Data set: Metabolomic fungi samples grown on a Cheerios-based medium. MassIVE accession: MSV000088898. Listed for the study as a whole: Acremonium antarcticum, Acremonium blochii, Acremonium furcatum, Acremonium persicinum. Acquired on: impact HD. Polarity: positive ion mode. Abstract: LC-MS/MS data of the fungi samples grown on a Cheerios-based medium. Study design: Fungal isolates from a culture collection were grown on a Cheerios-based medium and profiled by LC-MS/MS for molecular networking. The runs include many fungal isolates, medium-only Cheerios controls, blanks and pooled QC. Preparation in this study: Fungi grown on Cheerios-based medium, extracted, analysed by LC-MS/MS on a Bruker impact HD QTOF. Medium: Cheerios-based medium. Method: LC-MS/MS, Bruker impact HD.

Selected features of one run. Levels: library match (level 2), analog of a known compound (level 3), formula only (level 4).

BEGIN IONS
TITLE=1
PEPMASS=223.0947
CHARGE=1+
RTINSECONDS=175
179.1053 100 C11H15O2+ (loss of CO2)
177.0879 29
137.0949 28 C9H13O+ (loss of C3H2O3)
105.0690 27 C8H9+
161.0937 26 C11H13O+ (loss of CH2O3)
189.0884 25
207.0985 21
134.0949 19
162.0686 18
119.0832 18
147.0797 17 C10H11O+ (loss of C2H4O3)
117.0672 16
133.0993 15 C10H13+ (loss of C2H2O4)
107.0839 14 C8H11+
END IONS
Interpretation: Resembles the [M+H]+ spectrum of 7,8-dihydroxy-3,5,7-trimethyl-8,8a-dihydro-1H-isochromen-6(7H)-one (CC1=CC2=C(C)C(=O)C(C)(O)C(O)C2CO1, m/z 225.1121); the precursor differs by -H2. Ion C12H15O4+, neutral C12H14O4. The formula is firmer than the structure.

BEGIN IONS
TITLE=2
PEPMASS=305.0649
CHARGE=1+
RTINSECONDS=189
287.0542 100 C15H11O6+ (loss of H2O)
217.0484 65 C12H9O4+ (loss of C3H4O3)
245.0434 56 C13H9O5+ (loss of C2H4O2)
189.0532 36 C11H9O3+
259.0590 34 C14H11O5+ (loss of CH2O2)
231.0636 32 C13H11O4+ (loss of C2H2O3)
213.0536 28 C13H9O3+ (loss of C2H4O4)
241.0493 28 C14H9O4+ (loss of CH2O2 + H2O)
181.0117 22 C8H5O5+
203.0695 19 C12H11O3+
177.0167 14 C9H5O4+
137.0224 12 C7H5O3+
288.0586 11
161.0580 10 C10H9O2+
END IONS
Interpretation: C15H13O7+; most likely C15H12O7 as [M+H]+. No structure assigned. Estimated probability 0.91.

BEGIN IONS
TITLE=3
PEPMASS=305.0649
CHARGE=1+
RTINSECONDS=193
231.0644 100 C13H11O4+ (loss of C2H2O3)
259.0589 91 C14H11O5+ (loss of CH2O2)
203.0686 38 C12H11O3+
189.0529 23 C11H9O3+
217.0482 22 C12H9O4+ (loss of C3H4O3)
260.0623 16
175.0737 16 C11H11O2+
213.0531 14 C13H9O3+ (loss of C2H4O4)
161.0582 13 C10H9O2+
232.0667 12
288.1952 12
185.0584 11 C12H9O2+
137.0223 10 C7H5O3+
191.0321 8 C10H7O4+
END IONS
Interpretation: C15H13O7+; most likely C15H12O7 as [M+H]+. No structure assigned. Estimated probability 0.88.

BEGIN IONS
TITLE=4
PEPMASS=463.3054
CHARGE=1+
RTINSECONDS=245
285.1845 100 C19H25O2+
191.1057 95 C12H15O2+
225.1629 60 C17H21+
267.1741 38
161.0948 35 C11H13O+
173.0948 31 C12H13O+
286.1887 25
445.2938 18 C27H41O5+ (loss of H2O)
143.0837 18 C11H11+
249.1630 17 C19H21+
171.1157 17 C13H15+
145.1001 13 C11H13+
185.1313 13 C14H17+
226.1672 12
END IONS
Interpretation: C27H43O6+; most likely C27H42O6 as [M+H]+. No structure assigned. Class: Steroids and steroid derivatives. Estimated probability 0.92.

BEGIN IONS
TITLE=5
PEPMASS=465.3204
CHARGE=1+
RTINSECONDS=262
287.1993 100 C19H27O2+
305.2090 66 C19H29O3+
288.2034 26
269.1892 20
145.1004 19 C11H13+
173.1316 17 C13H17+
447.3097 16 C27H43O5+ (loss of H2O)
147.1151 15 C11H15+
306.2123 14
275.1987 13 C18H27O2+
251.1780 13 C19H23+
161.1287 10
191.1058 10 C12H15O2+
187.1473 10 C14H19+
END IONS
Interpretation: C27H45O6+; most likely C27H44O6 as [M+H]+. No structure assigned. Class: Steroids and steroid derivatives. Estimated probability 0.97.

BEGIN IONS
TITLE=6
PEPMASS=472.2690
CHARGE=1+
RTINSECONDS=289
228.0849 100 C10H14NO5+
256.1191 92
168.0644 65 C8H10NO3+
284.1120 53 C13H18NO6+
214.0704 52 C9H12NO5+
454.2602 43
182.0805 39 C9H12NO3+
210.1122 38 C11H16NO3+
121.1002 37 C9H13+
156.0647 34 C7H10NO3+
200.0520 31
182.0452 30
161.1295 25
123.1141 25
END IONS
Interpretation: The ion is C27H38NO6+. This ion alone may not settle the call. Estimated probability 0.91.

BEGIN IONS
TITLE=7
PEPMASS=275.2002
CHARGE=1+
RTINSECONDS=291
149.0949 100 C10H13O+
135.0793 25 C9H11O+
187.1107 19 C13H15O+ (loss of C5H12O)
131.0842 18 C10H11+
150.0973 15
121.0998 13 C9H13+
105.0691 8 C8H9+
116.0614 7
161.0950 7 C11H13O+
119.0844 6 C9H11+
129.0671 5
91.0533 5 C7H7+
107.0845 3
147.0792 3
END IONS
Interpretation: The ion is C18H27O2+. Estimated probability 1.00.

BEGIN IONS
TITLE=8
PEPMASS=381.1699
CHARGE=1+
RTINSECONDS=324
311.1634 100 C20H23O3+ (loss of C3H2O2)
339.1578 31 C21H23O4+ (loss of C2H2O)
312.1672 21
381.1691 15 precursor
353.1748 11
338.1497 8
269.1520 6 C18H21O2+
340.1617 6
283.1667 5 C19H23O2+ (loss of C4H2O3)
267.1009 4 C17H15O3+
123.1157 4 C9H15+
161.0574 4 C10H9O2+
255.0989 4
282.1216 4
END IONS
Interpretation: C23H25O5+; most likely C23H24O5 as [M+H]+. No structure assigned. Estimated probability 0.93.
Structure candidates for C23H24O5 [M+H]+, most likely first: rotiorin, CCC(C)C=C(C)C=CC1=CC2=CC3=C(C(C)=O)C(=O)OC3(C)C(=O)C2=CO1 0.35; CCC(C)C=C(C)C=CC1=CC2=CC(=O)C3(C)OC(=O)C(C(C)=O)=C3C2=CO1 0.20; other 0.45

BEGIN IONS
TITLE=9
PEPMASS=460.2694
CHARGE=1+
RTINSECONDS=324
200.0545 100 C8H10NO5+
182.0434 79 C8H8NO4+
163.1467 72 C12H19+
228.0493 67 C9H10NO6+
124.0011 50
217.1946 48 C16H25+
442.2591 38
156.0643 36 C7H10NO3+
246.0603 33
161.1313 31 C12H17+
202.0686 28 C8H12NO5+
121.0998 28 C9H13+
123.1162 28 C9H15+
159.1155 25 C12H15+
END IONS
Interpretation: Level 3: related to the [M+H]+ ion of a known compound, CC=C(C)C1C=CC2CC(C)CC(C)C2C1C(O)=C1C(=O)NC(CC(C)(O)C(=O)O)C1=O, with +CH2 (+14.0157 Da). That gives C26H37NO6 ([M+H]+). The scaffold is a hypothesis.

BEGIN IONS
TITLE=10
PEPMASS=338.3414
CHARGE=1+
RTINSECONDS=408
338.3417 100 precursor
135.1154 79 C10H15+
97.1002 68 C7H13+
149.1314 56 C11H17+
83.0845 56 C6H11+
121.1002 50 C9H13+
100.0745 49 C5H10NO+
95.0845 48 C7H11+
114.0900 45 C6H12NO+
107.0845 40 C8H11+
303.3037 37 C22H39+ (loss of H2O + NH3)
109.1002 36 C8H13+
125.0942 36 C8H13O+
321.3148 36 C22H41O+ (loss of NH3)
END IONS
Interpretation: C22H43NO, seen as [M+H]+: FA 22:1 amide. Belongs to fatty acid amide.

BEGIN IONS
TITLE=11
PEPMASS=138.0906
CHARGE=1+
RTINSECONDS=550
138.0901 100 precursor
121.0874 31 C8H11N+•
94.0643 21 C6H8N+ (loss of C2H4O)
95.0720 14
108.0804 12 C7H10N+ (loss of CH2O)
120.0792 8 C8H10N+ (loss of H2O)
77.0388 8 C6H5+ (loss of C2H7NO)
106.0624 5
136.0753 5
109.0854 5
122.0909 4
105.0450 4
93.0686 4 C7H9+ (loss of CH3NO)
110.0956 4 C7H12N+ (loss of CO)
END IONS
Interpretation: C8H12NO+; most likely C8H11NO as [M+H]+. No structure assigned. Estimated probability 0.91.
